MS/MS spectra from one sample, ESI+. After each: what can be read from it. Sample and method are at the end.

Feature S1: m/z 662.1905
662.1876 | 100 C28H34F2NO15+ (precursor)
616.1812 | 15 C27H33FO15+•
488.1347 | 11
442.1295 | 8
634.1960 | 6 C27H34F2NO14+ loss of CO
644.1772 | 5 C28H32F2NO14+ loss of H2O
460.1396 | 4
588.1851 | 3
470.1281 | 2
280.0964 | 2 C17H14NO3+
275.9916 | 1
649.2964 | 1
398.1414 | 1
Annotation: The ion is best explained as C28H34F2NO15+. RT 5.4 min.

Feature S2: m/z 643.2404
181.0497 | 100 C9H9O4+
191.0706 | 92 C11H11O3+
167.0705 | 56 C9H11O3+
417.1547 | 36 C22H25O8+
263.0911 | 25 C14H15O5+
225.0759 | 19 C11H13O5+
385.1312 | 15
357.1349 | 14 C20H21O6+
387.1444 | 12
235.0968 | 12 C13H15O4+
643.2327 | 11 C33H39O13+ (precursor)
233.0817 | 10 C13H13O4+
219.1019 | 10 C13H15O3+
207.0648 | 9 C11H11O4+
173.0599 | 9 C11H9O2+
523.8178 | 8
557.2869 | 7
193.0867 | 7 C11H13O3+
Annotation: Level 3: C33H38O13 | [M+H]+ | HDPP-syringaresinol or isomer | C12COC(c3cc(OC)c(OC(CO)C(=O)c4cc(OC)c(O)c(OC)c4)c(OC)c3)C1COC2c1cc(OC)c(O)c(OC)c1. RT 5.4 min.

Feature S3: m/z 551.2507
181.0497 | 100 C9H9O4+
209.1174 | 48 C12H17O3+
133.1014 | 26 C10H13+
191.1429 | 18 C13H19O+
135.0806 | 13 C9H11O+
137.0962 | 12 C9H13O+
199.0602 | 11 C9H11O5+
343.1014 | 10 C15H19O9+
137.0599 | 8 C8H9O2+
167.0708 | 8 C9H11O3+
173.0966 | 8 C12H13O+
85.0290 | 4 C4H5O2+
371.1484 | 4 C21H23O6+
325.0928 | 4 C15H17O8+
383.1718 | 4
149.1328 | 4
191.1064 | 4
161.0961 | 3
Annotation: C28H39O11+; most likely C28H38O11 as [M+H]+. No structure assigned. Likely class: Tannins. Confidence 0.91. RT 5.4 min.
Structure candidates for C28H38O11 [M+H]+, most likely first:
COc1cc(C(=O)OCC2OC(OC(C)C=CC3C(C)=CC(=O)CC3(C)C)C(O)C(O)C2O)cc(OC)c1O (in silico), p=22%
not listed, p=78%

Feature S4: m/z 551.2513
181.0497 | 100 C9H9O4+
209.1174 | 58 C12H17O3+
135.0807 | 20 C9H11O+
133.1014 | 18 C10H13+
191.1429 | 17 C13H19O+
137.0964 | 12 C9H13O+
173.0964 | 10 C12H13O+
199.0605 | 9 C9H11O5+
325.0917 | 8 C15H17O8+
191.1072 | 7 C12H15O2+
343.1034 | 6 C15H19O9+
155.0707 | 4
161.0967 | 4
137.0602 | 3
107.0861 | 3
333.7669 | 3
383.1699 | 3
333.7344 | 3
Annotation: C28H39O11+; most likely C28H38O11 as [M+H]+. No structure assigned. Likely class: Tannins. Confidence 0.91. RT 5.4 min.
Structure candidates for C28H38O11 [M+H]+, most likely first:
COc1cc(C(=O)OCC2OC(OC(C)C=CC3C(C)=CC(=O)CC3(C)C)C(O)C(O)C2O)cc(OC)c1O (in silico), p=22%
not listed, p=78%

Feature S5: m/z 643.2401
181.0498 | 100 C9H9O4+
191.0706 | 99 C11H11O3+
167.0704 | 63 C9H11O3+
417.1549 | 28 C22H25O8+
263.0922 | 28 C14H15O5+
385.1288 | 27 C21H21O7+
235.0957 | 16 C13H15O4+
233.0811 | 16 C13H13O4+
225.0755 | 13 C11H13O5+
267.1019 | 11 C17H15O3+
387.1406 | 11
195.0658 | 10 C10H11O4+
81.0341 | 8
219.1011 | 8 C13H15O3+
181.0858 | 8 C10H13O3+
84.9911 | 7
207.0648 | 7 C11H11O4+
130.9357 | 7
Annotation: Formula C33H38O13, ion [M+H]+. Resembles HDPP-syringaresinol (COc1cc(C(=O)C(CO)Oc2c(OC)cc(C3OCC4C(c5cc(OC)c(O)c(OC)c5)OCC34)cc2OC)cc(OC)c1O) but not peak for peak; possibly an isomer. RT 5.4 min.

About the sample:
Species: Berberis aquifolium
Mass spectrometer: Orbitrap Fusion
Setting: botanical garden, adult live plants
Material: leaf
Dataset: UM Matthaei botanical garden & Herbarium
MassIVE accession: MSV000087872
